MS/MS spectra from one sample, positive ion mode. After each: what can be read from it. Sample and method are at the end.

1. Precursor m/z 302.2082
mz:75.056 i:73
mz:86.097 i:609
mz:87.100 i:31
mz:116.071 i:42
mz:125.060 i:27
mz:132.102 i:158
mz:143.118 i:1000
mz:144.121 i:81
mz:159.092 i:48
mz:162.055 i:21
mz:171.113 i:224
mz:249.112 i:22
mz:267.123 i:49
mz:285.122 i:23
Ion C14H28N3O4+, likely [M+H]+ of C14H27N3O4; structure open. RT 155 s.
Chance of each structure for C14H27N3O4 [M+H]+: Gly-Ile-Ile, CCC(C)C(NC(=O)C(NC(=O)CN)C(C)CC)C(=O)O (0.17) | Gly-Leu-Ile, CCC(C)C(NC(=O)C(CC(C)C)NC(=O)CN)C(=O)O (0.05) | Gly-Ile-Leu, CCC(C)C(NC(=O)CN)C(=O)NC(CC(C)C)C(=O)O (0.04) | other (0.74)
Annotated peaks: m/z 75.056 C2H7N2O+ | m/z 86.097 C5H12N+ | m/z 116.071 C5H10NO2+ | m/z 132.102 C6H14NO2+ | m/z 143.118 C7H15N2O+ | m/z 159.092 C10H11N2+ | m/z 171.113 C8H15N2O2+

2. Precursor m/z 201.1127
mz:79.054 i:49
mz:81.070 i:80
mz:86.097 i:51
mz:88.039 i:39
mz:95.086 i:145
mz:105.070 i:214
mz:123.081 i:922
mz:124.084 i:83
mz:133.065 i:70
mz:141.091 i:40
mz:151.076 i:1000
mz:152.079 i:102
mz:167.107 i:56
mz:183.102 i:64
Composition C10H17O4+; not identified further. RT 158 s.
Annotated peaks: m/z 79.054 C6H7+ | m/z 81.070 C6H9+ | m/z 95.086 C7H11+ | m/z 105.070 C8H9+ loss of C2H8O4 | m/z 123.081 C8H11O+ loss of C2H6O3 | m/z 133.065 C9H9O+ loss of CH8O3 | m/z 151.076 C9H11O2+ loss of CH6O2 | m/z 183.102 C10H15O3+ loss of H2O

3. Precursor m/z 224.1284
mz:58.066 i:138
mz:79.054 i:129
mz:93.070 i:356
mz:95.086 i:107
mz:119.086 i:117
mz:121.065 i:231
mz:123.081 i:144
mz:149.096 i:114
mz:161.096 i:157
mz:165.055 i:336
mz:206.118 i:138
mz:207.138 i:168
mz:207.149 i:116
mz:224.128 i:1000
Composition C12H18NO3+; not identified further. RT 156 s.
Annotated peaks: m/z 79.054 C6H7+ | m/z 93.070 C7H9+ | m/z 95.086 C7H11+ | m/z 119.086 C9H11+ | m/z 121.065 C8H9O+ | m/z 123.081 C8H11O+ | m/z 149.096 C10H13O+ loss of C2H5NO2 | m/z 161.096 C11H13O+ loss of CH5NO2 | m/z 165.055 C9H9O3+ loss of C3H9N | m/z 206.118 C12H16NO2+ loss of H2O | m/z 224.128 precursor

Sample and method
Organism: Homo sapiens
Acquired on: Q Exactive
Study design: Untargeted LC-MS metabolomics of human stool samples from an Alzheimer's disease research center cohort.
Sample metadata: material: stool
Data set: U19 Stanford ADRC Samples
